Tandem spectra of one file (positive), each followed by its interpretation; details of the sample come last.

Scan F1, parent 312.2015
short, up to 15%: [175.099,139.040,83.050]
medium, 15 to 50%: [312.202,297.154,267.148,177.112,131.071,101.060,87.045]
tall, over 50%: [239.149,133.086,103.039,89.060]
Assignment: Ion C13H30NO7+, likely [M+NH4]+ of C13H26O7; structure open. Retention time: 1.7 min.
Annotated peaks: 87.045 = C4H7O2+; 89.060 = C4H9O2+; 101.060 = C5H9O2+; 103.039 = C4H7O3+; 131.071 = C6H11O3+; 239.149 = C10H23O6+ loss of C3H7NO; 312.202 = precursor

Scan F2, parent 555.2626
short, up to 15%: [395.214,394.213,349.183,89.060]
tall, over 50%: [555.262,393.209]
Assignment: Ion C22H44NaO14+, likely [M+Na]+ of C22H44O14; structure open. Another ion of the same compound would help confirm this. Retention time: 1.9 min.
Annotated peaks: 393.209 = C16H34NaO9+; 555.262 = precursor

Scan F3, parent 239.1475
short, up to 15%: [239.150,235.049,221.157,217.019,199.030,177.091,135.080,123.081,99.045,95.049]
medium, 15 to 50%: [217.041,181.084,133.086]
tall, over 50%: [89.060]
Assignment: Ion formula C10H23O6+; adduct and structure open. May be an in-source fragment. Retention time: 1.8 min.
Annotated peaks: 89.060 = C4H9O2+; 95.049 = C6H7O+; 99.045 = C5H7O2+; 123.081 = C8H11O+; 135.080 = C9H11O+; 239.150 = precursor

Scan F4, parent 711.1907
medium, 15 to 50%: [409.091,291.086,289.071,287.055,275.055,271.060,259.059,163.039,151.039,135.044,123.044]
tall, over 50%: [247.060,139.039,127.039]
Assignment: Ion C35H35O16+, likely [M+H]+ of C35H34O16; structure open. Retention time: 1.6 min.
Candidates for C35H34O16 [M+H]+, with the chance of each: 0.16 Oc1cc(O)c2c(c1)OC(c1ccc(O)c(O)c1)C(OC1OCC(O)C(O)C1O)C2c1c(O)cc(O)c2c1OC(c1ccc(O)c(O)c1)C(O)C2 (in silico); 0.06 Oc1cc(O)c2c(c1)OC(c1ccc(O)c(O)c1)C(O)C2c1c(OC2OCC(O)C(O)C2O)cc(O)c2c1OC(c1ccc(O)c(O)c1)C(O)C2; 0.78 none of these
Annotated peaks: 123.044 = C7H7O2+; 127.039 = C6H7O3+; 135.044 = C8H7O2+; 139.039 = C7H7O3+; 151.039 = C8H7O3+; 163.039 = C9H7O3+; 247.060 = C13H11O5+; 259.059 = C14H11O5+; 271.060 = C15H11O5+; 275.055 = C14H11O6+; 287.055 = C15H11O6+; 289.071 = C15H13O6+; 291.086 = C15H15O6+; 409.091 = C22H17O8+

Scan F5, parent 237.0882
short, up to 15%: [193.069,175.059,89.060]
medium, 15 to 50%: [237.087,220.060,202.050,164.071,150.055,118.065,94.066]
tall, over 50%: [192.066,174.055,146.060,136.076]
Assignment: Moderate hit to Formylkynurenine, NC(CC(=O)c1ccccc1NC=O)C(=O)O; C11H12N2O4 as [M+H]+. The formula is firmer than the structure. Retention time: 0.6 min.
Annotated peaks: 94.066 = C6H8N+; 118.065 = C8H8N+; 136.076 = C8H10NO+; 146.060 = C9H8NO+ loss of C2H5NO3; 150.055 = C8H8NO2+ loss of C3H5NO2; 164.071 = C9H10NO2+ loss of C2H3NO2; 174.055 = C10H8NO2+ loss of CH5NO2; 192.066 = C10H10NO3+ loss of CH3NO; 202.050 = C11H8NO3+ loss of H2O + NH3; 220.060 = C11H10NO4+ loss of NH3; 237.087 = precursor

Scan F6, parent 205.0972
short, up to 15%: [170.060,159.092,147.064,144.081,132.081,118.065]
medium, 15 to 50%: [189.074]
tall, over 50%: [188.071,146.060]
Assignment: [M+H]+, C11H12N2O2, C(N)(Cc1c[nH]c2ccccc12)C(=O)O, Tryptophan [level 2] The spectrum does not separate it from O=C(O)CNCc1c[nH]c2ccccc12. Retention time: 1.1 min.
Annotated peaks: 118.065 = C8H8N+ loss of C3H5NO2; 132.081 = C9H10N+ loss of C2H3NO2; 144.081 = C10H10N+ loss of CH3NO2; 146.060 = C9H8NO+ loss of C2H5NO; 159.092 = C10H11N2+ loss of CH2O2; 170.060 = C11H8NO+ loss of H2O + NH3; 188.071 = C11H10NO2+ loss of NH3

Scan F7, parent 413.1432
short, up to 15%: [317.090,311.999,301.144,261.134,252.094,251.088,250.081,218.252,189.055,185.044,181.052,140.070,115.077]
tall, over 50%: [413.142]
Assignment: Ion C17H26NaO10+, likely [M+Na]+ of C17H26O10; structure open. Retention time: 0.8 min.
Candidates for C17H26O10 [M+Na]+, with the chance of each: 0.48 COc1cc(CC(O)CO)cc(OC)c1OC1OC(CO)C(O)C(O)C1O; 0.52 none of these
Annotated peaks: 185.044 = C8H9O5+; 189.055 = C11H9O3+; 250.081 = C11H15NaO5+•; 251.088 = C11H16NaO5+; 261.134 = C12H21O6+; 413.142 = precursor

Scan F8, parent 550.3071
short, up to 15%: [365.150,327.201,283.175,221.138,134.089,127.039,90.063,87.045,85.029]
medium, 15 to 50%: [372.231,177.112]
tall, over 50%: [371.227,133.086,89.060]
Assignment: Ion C22H48NO14+, likely [M+NH4]+ of C22H44O14; structure open. Retention time: 1.9 min.
Candidates for C22H44O14 [M+NH4]+, with the chance of each: 0.20 OCCOCCOCCOCCOCCOCCOCCOCCOC1OC(CO)C(O)C(O)C1O (in silico); 0.80 none of these
Annotated peaks: 87.045 = C4H7O2+; 89.060 = C4H9O2+; 127.039 = C6H7O3+; 283.175 = C12H27O7+; 371.227 = C16H35O9+

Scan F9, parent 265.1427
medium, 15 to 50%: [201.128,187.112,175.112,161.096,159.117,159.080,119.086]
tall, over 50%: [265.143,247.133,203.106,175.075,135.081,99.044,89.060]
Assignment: Ion formula C15H21O4+; adduct and structure open. Retention time: 1.6 min.
Annotated peaks: 99.044 = C5H7O2+; 119.086 = C9H11+; 135.081 = C9H11O+; 159.080 = C11H11O+; 159.117 = C12H15+; 161.096 = C11H13O+; 175.075 = C11H11O2+ loss of C4H10O2; 175.112 = C12H15O+ loss of C3H6O3; 187.112 = C13H15O+ loss of C2H6O3; 201.128 = C14H17O+ loss of CH2O2 + H2O; 203.106 = C13H15O2+ loss of C2H6O2; 247.133 = C15H19O3+ loss of H2O; 265.143 = precursor

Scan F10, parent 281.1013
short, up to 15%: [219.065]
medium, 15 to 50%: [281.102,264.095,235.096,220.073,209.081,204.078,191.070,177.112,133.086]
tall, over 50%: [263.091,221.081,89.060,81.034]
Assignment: Ion formula C14H17O6+; adduct and structure open. Retention time: 1.9 min.
Annotated peaks: 81.034 = C5H5O+; 89.060 = C4H9O2+; 191.070 = C11H11O3+ loss of C3H6O3; 204.078 = C12H12O3+•; 209.081 = C11H13O4+ loss of C3H4O2; 219.065 = C12H11O4+ loss of C2H6O2; 220.073 = C12H12O4+•; 221.081 = C12H13O4+ loss of C2H4O2; 235.096 = C13H15O4+ loss of CH2O2; 263.091 = C14H15O5+ loss of H2O; 281.102 = precursor

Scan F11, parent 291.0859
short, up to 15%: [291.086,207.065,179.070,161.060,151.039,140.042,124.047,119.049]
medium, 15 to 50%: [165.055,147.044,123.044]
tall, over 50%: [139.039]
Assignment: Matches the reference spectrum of epicatechin. Formula C15H14O6, ion [M+H]+, structure Oc1cc(O)c2c(c1)OC(c1ccc(O)c(O)c1)C(O)C2. Alternative with the same formula: 3`,4,4`,5,7-Pentahydroxyflavan (Oc1cc(O)c2c(c1)OC(c1ccc(O)c(O)c1)CC2O). Retention time: 1.6 min.
Annotated peaks: 119.049 = C8H7O+; 123.044 = C7H7O2+; 139.039 = C7H7O3+; 147.044 = C9H7O2+; 151.039 = C8H7O3+; 161.060 = C10H9O2+; 165.055 = C9H9O3+; 179.070 = C10H11O3+; 207.065 = C11H11O4+ loss of C4H4O2; 291.086 = precursor

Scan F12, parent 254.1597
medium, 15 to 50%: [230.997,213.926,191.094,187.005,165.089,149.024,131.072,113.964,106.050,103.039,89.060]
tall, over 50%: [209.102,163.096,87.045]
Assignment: Ion formula C10H24NO6+; adduct and structure open. Retention time: 0.7 min.
Annotated peaks: 87.045 = C4H7O2+; 89.060 = C4H9O2+; 103.039 = C4H7O3+; 163.096 = C7H15O4+ loss of C3H9NO2; 209.102 = C8H17O6+ loss of C2H7N

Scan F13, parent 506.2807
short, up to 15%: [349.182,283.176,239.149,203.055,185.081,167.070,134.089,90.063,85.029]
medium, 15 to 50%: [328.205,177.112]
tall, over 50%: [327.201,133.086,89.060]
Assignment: Ion C20H44NO13+, likely [M+NH4]+ of C20H40O13; structure open. Class: Organooxygen compounds. Retention time: 1.8 min.
Candidates for C20H40O13 [M+NH4]+, with the chance of each: 0.20 OCCOCCOCCOCCOCCOCCOCCOC1OC(CO)C(O)C(O)C1O (in silico); 0.80 none of these
Annotated peaks: 85.029 = C4H5O2+; 89.060 = C4H9O2+; 167.070 = C9H11O3+; 185.081 = C9H13O4+; 203.055 = C8H11O6+; 239.149 = C10H23O6+; 283.176 = C12H27O7+; 327.201 = C14H31O8+

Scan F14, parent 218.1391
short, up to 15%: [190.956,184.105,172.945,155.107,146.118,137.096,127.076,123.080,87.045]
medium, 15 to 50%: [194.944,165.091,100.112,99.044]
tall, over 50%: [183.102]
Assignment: Ion formula C10H20NO4+; adduct and structure open. Retention time: 1.5 min.
Annotated peaks: 87.045 = C4H7O2+; 99.044 = C5H7O2+; 123.080 = C8H11O+ loss of C2H9NO3; 127.076 = C7H11O2+ loss of C3H9NO2; 137.096 = C9H13O+ loss of CH7NO3; 155.107 = C9H15O2+ loss of CH5NO2; 165.091 = C10H13O2+ loss of 2 H2O + NH3; 183.102 = C10H15O3+ loss of H2O + NH3

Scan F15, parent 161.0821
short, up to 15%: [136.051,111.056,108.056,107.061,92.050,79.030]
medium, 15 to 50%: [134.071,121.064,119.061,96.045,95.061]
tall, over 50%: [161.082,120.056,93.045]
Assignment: Ion formula C8H9N4+; adduct and structure open. Retention time: 0.3 min.
Annotated peaks: 79.030 = C4H3N2+ loss of C4H6N2; 92.050 = C6H6N+ loss of C2H3N3; 93.045 = C5H5N2+ loss of C3H4N2; 95.061 = C5H7N2+ loss of C3H2N2; 107.061 = C6H7N2+ loss of C2H2N2; 108.056 = C5H6N3+ loss of C3H3N; 119.061 = C7H7N2+ loss of CH2N2; 120.056 = C6H6N3+ loss of C2H3N; 121.064 = C6H7N3+•; 134.071 = C7H8N3+ loss of HCN; 161.082 = precursor

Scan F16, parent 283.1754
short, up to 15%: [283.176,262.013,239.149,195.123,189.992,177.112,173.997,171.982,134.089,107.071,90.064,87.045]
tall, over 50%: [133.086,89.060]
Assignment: [M+H]+ of Hexaethylene glycol (C12H26O7); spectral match. OCCOCCOCCOCCOCCOCCO. Retention time: 1.4 min.
Annotated peaks: 87.045 = C4H7O2+; 89.060 = C4H9O2+ (piece *CCOCCO); 195.123 = C8H19O5+ (piece *OCCOCCOCCOCCO); 239.149 = C10H23O6+ loss of C2H4O; 283.176 = precursor

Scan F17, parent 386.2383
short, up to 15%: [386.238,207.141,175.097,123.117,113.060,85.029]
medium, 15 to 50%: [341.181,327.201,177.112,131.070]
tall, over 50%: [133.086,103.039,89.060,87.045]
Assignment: Ion C16H36NO9+, likely [M+NH4]+ of C16H32O9; structure open. Retention time: 1.9 min.
Candidates for C16H32O9 [M+NH4]+, with the chance of each: 0.11 CCOC(=O)COCCOCCOCCOCCOCCOCCO; 0.03 OCCOCCOCCOC=COCCOCCOCCOCCO (in silico); 0.86 none of these
Annotated peaks: 85.029 = C4H5O2+; 87.045 = C4H7O2+; 89.060 = C4H9O2+; 103.039 = C4H7O3+; 113.060 = C6H9O2+; 123.117 = C9H15+; 131.070 = C6H11O3+; 175.097 = C8H15O4+; 327.201 = C14H31O8+ loss of C2H5NO; 341.181 = C14H29O9+ loss of C2H7N; 386.238 = precursor

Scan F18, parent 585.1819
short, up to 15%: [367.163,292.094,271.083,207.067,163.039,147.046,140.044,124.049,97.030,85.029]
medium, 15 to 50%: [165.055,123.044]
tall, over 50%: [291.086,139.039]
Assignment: Ion formula C26H33O15+; adduct and structure open. Retention time: 1.5 min.
Annotated peaks: 123.044 = C7H7O2+; 139.039 = C7H7O3+; 165.055 = C9H9O3+; 291.086 = C15H15O6+

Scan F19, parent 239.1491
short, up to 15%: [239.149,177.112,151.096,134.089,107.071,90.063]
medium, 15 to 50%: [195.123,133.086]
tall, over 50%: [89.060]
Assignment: Ion formula C10H23O6+; adduct and structure open. Class: Organooxygen compounds. May be an in-source fragment. Retention time: 0.8 min.
Annotated peaks: 89.060 = C4H9O2+; 151.096 = C6H15O4+ loss of C4H8O2; 195.123 = C8H19O5+ loss of C2H4O; 239.149 = precursor

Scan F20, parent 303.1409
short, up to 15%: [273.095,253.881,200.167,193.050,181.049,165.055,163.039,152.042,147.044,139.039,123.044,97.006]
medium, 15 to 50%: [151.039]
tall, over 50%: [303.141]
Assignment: Ion C12H24NaO7+, likely [M+Na]+ of C12H24O7; structure open. Another ion of the same compound would help confirm this. Retention time: 1.3 min.
Annotated peaks: 123.044 = C7H7O2+; 139.039 = C7H7O3+; 147.044 = C9H7O2+; 151.039 = C8H7O3+; 165.055 = C9H9O3+; 273.095 = C10H18NaO7+ loss of C2H6; 303.141 = precursor

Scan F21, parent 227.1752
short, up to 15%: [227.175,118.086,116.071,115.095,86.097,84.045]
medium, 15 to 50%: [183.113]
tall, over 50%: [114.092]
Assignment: Ion formula C12H23N2O2+; adduct and structure open. Class: Carboxylic acids and derivatives. Retention time: 1.0 min.
Annotated peaks: 84.045 = C4H6NO+; 114.092 = C6H12NO+; 116.071 = C5H10NO2+; 118.086 = C5H12NO2+; 183.113 = C9H15N2O2+ loss of C3H8; 227.175 = precursor

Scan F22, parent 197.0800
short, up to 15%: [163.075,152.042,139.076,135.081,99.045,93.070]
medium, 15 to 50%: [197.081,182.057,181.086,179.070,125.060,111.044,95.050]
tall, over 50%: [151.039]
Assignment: Ion formula C10H13O4+; adduct and structure open. Retention time: 1.9 min.
Annotated peaks: 93.070 = C7H9+; 95.050 = C6H7O+; 99.045 = C5H7O2+ loss of C5H6O2; 111.044 = C6H7O2+ loss of C4H6O2; 125.060 = C7H9O2+ loss of C3H4O2; 135.081 = C9H11O+ loss of CH2O3; 139.076 = C8H11O2+ loss of C2H2O2; 151.039 = C8H7O3+ loss of C2H6O; 179.070 = C10H11O3+ loss of H2O; 182.057 = C9H10O4+•; 197.081 = precursor

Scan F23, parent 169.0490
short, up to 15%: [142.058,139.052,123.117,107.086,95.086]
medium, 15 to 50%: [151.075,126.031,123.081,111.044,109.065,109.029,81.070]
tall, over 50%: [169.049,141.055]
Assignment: Ion C8H9O4+, likely [M+H]+ of C8H8O4; structure open. Retention time: 1.7 min.
Candidates for C8H8O4 [M+H]+, with the chance of each: 0.18 2,6-Dimethoxyquinone, COC1=CC(=O)C=C(OC)C1=O; 0.14 2,5-Dimethoxy-1,4-benzoquinone, COC1=CC(=O)C(OC)=CC1=O; 0.05 4,5-dimethoxycyclohexa-3,5-diene-1,2-dione, COC1=CC(=O)C(=O)C=C1OC; 0.04 3,5-dimethoxycyclohexa-3,5-diene-1,2-dione, COC1=CC(=O)C(=O)C(OC)=C1; 0.59 none of these
Annotated peaks: 81.070 = C6H9+ loss of C2O4; 109.029 = C6H5O2+ loss of C2H4O2; 111.044 = C6H7O2+ loss of C2H2O2; 126.031 = C6H6O3+•; 141.055 = C7H9O3+ loss of CO; 169.049 = precursor

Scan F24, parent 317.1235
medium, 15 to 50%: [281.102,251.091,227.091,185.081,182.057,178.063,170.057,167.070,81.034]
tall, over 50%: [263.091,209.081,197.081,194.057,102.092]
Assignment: Ion C14H21O8+, likely [M+H]+ of C14H20O8; structure open. Retention time: 1.8 min.
Annotated peaks: 81.034 = C5H5O+; 167.070 = C9H11O3+; 170.057 = C8H10O4+•; 178.063 = C10H10O3+•; 182.057 = C9H10O4+•; 185.081 = C9H13O4+; 194.057 = C10H10O4+•; 197.081 = C10H13O4+; 209.081 = C11H13O4+; 227.091 = C11H15O5+ loss of C3H6O3; 251.091 = C13H15O5+ loss of CH6O3; 263.091 = C14H15O5+ loss of 3 H2O; 281.102 = C14H17O6+ loss of 2 H2O

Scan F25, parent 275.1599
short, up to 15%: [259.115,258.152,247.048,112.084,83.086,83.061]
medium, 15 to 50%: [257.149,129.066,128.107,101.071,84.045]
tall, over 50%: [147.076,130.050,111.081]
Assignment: Ion C12H23N2O5+, likely [M+H]+ of C12H22N2O5; structure open. Retention time: 1.5 min.
Candidates for C12H22N2O5 [M+H]+, with the chance of each: 0.30 N(2)-(3-hydroxy-3-methylhexanoyl)-glutamine, CCCC(C)(O)CC(=O)NC(CCC(N)=O)C(=O)O; 0.03 5-amino-2-(3-hydroxyheptanoylamino)-5-oxopentanoic acid, CCCCC(O)CC(=O)NC(CCC(N)=O)C(=O)O (in silico); 0.67 none of these
Annotated peaks: 83.061 = C4H7N2+; 83.086 = C6H11+; 84.045 = C4H6NO+; 101.071 = C4H9N2O+; 111.081 = C7H11O+; 128.107 = C7H14NO+; 129.066 = C5H9N2O2+; 130.050 = C5H8NO3+; 147.076 = C5H11N2O3+; 257.149 = C12H21N2O4+ loss of H2O

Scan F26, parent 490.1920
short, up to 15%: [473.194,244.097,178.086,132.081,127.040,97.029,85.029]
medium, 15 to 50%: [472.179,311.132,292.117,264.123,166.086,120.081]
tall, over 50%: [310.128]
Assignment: Ion C21H32NO12+, likely [M+H]+ of C21H31NO12; structure open. Retention time: 0.6 min.
Candidates for C21H31NO12 [M+H]+, with the chance of each: 0.24 O=C(O)C(Cc1ccccc1)NCC1(O)OCC(O)C(OC2OC(CO)C(O)C(O)C2O)C1O; 0.06 O=C(O)C(Cc1ccccc1)NCC1(O)OC(CO)C(OC2OC(CO)C(O)C(O)C2O)C1O (in silico); 0.70 none of these
Annotated peaks: 85.029 = C4H5O2+; 97.029 = C5H5O2+; 120.081 = C8H10N+; 132.081 = C9H10N+; 166.086 = C9H12NO2+; 178.086 = C10H12NO2+; 244.097 = C14H14NO3+; 264.123 = C14H18NO4+; 292.117 = C15H18NO5+; 310.128 = C15H20NO6+; 472.179 = C21H30NO11+ loss of H2O

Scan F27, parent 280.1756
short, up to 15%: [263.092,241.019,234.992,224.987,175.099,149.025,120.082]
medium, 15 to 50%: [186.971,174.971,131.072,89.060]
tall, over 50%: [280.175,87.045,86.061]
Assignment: Ion formula C12H26NO6+; adduct and structure open. Another ion of the same compound would help confirm this. Retention time: 1.4 min.
Annotated peaks: 86.061 = C4H8NO+; 87.045 = C4H7O2+; 89.060 = C4H9O2+; 120.082 = C8H10N+; 131.072 = C9H9N+•; 280.175 = precursor

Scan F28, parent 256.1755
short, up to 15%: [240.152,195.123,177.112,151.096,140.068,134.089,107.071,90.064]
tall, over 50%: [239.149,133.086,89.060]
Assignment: [M+NH4]+ of C10H22O6: pentaethylene glycol, OCCOCCOCCOCCOCCO. Retention time: 1.1 min.
Candidates for C10H22O6 [M+NH4]+, with the chance of each: 0.91 pentaethylene glycol, OCCOCCOCCOCCOCCO; 0.09 none of these
Annotated peaks: 89.060 = C4H9O2+ (piece *CCOCCO); 151.096 = C6H15O4+ (piece *OCCOCCOCCO); 195.123 = C8H19O5+ (piece *OCCOCCOCCOCCO); 239.149 = C10H23O6+ loss of NH3

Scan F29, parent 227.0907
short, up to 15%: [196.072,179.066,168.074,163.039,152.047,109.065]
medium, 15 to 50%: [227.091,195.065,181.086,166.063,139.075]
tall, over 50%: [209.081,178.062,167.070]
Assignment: Ion formula C11H15O5+; adduct and structure open. Retention time: 1.8 min.
Annotated peaks: 109.065 = C7H9O+; 139.075 = C8H11O2+ loss of C3H4O3; 163.039 = C9H7O3+ loss of C2H8O2; 166.063 = C9H10O3+•; 167.070 = C9H11O3+ loss of C2H4O2; 178.062 = C10H10O3+•; 181.086 = C10H13O3+ loss of CH2O2; 195.065 = C10H11O4+ loss of CH4O; 209.081 = C11H13O4+ loss of H2O; 227.091 = precursor

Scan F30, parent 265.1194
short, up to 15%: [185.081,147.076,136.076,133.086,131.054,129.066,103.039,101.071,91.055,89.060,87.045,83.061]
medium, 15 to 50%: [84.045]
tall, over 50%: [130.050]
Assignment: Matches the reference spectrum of Phenylacetylglutamine. Formula C13H16N2O4, ion [M+H]+, structure N=C(O)CCC(N=C(O)Cc1ccccc1)C(=O)O. Retention time: 1.7 min.
Annotated peaks: 83.061 = C4H7N2+; 84.045 = C4H6NO+; 91.055 = C7H7+ benzyl/tropylium; 101.071 = C4H9N2O+; 129.066 = C5H9N2O2+; 130.050 = C5H8NO3+ (piece *C(CCC(=N)O)C(=O)O); 136.076 = C8H10NO+ (piece *N=C(O)Cc1ccccc1); 147.076 = C5H11N2O3+

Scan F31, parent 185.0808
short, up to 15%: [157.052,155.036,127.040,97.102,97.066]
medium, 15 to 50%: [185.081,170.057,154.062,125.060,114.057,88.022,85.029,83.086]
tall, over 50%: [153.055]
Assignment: Ion C9H13O4+, likely [M+H]+ of C9H12O4; structure open. Class: Phenols. Retention time: 0.2 min.
Annotated peaks: 83.086 = C6H11+; 85.029 = C4H5O2+; 97.102 = C7H13+ loss of C2O4; 125.060 = C7H9O2+ loss of C2H4O2; 153.055 = C8H9O3+ loss of CH4O; 154.062 = C8H10O3+•; 170.057 = C8H10O4+•; 185.081 = precursor

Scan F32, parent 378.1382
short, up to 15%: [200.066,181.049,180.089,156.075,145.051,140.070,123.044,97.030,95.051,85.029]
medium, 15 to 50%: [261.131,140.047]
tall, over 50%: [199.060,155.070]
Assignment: [M+NH4]+ of C15H20O10: Glucosyringic acid, COc1cc(C(=O)O)cc(OC)c1OC1OC(CO)C(O)C(O)C1O, or an isomer much like it. Class: Tannins. Retention time: 1.0 min.
Candidates for C15H20O10 [M+NH4]+, with the chance of each: 0.40 Glucosyringic acid, COc1cc(C(=O)O)cc(OC)c1OC1OC(CO)C(O)C(O)C1O; 0.12 Benzoic acid + 1O, 2MeO, O-Hex, COc1cc(C(=O)OC2OC(CO)C(O)C(O)C2O)cc(OC)c1O; 0.48 none of these
Annotated peaks: 85.029 = C4H5O2+; 123.044 = C7H7O2+; 140.047 = C7H8O3+•; 155.070 = C8H11O3+; 181.049 = C9H9O4+; 199.060 = C9H11O5+

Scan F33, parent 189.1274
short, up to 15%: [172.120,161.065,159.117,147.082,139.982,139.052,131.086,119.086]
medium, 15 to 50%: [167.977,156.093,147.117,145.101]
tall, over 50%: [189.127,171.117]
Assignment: Ion formula C13H17O+; adduct and structure open. Retention time: 1.9 min.
Annotated peaks: 119.086 = C9H11+ loss of C4H6O; 131.086 = C10H11+ loss of C3H6O; 145.101 = C11H13+ loss of C2H4O; 147.117 = C11H15+ loss of C2H2O; 156.093 = C12H12+•; 159.117 = C12H15+ loss of CH2O; 171.117 = C13H15+ loss of H2O; 189.127 = precursor

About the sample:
Organism: Homo sapiens
Instrument: Q Exactive
Preparation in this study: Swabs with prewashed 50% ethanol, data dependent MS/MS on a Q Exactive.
Extract: 50% ethanol swab
Material: skin or object surface swab
Title: MS Group 4 Person 4.1 through 4.4
MassIVE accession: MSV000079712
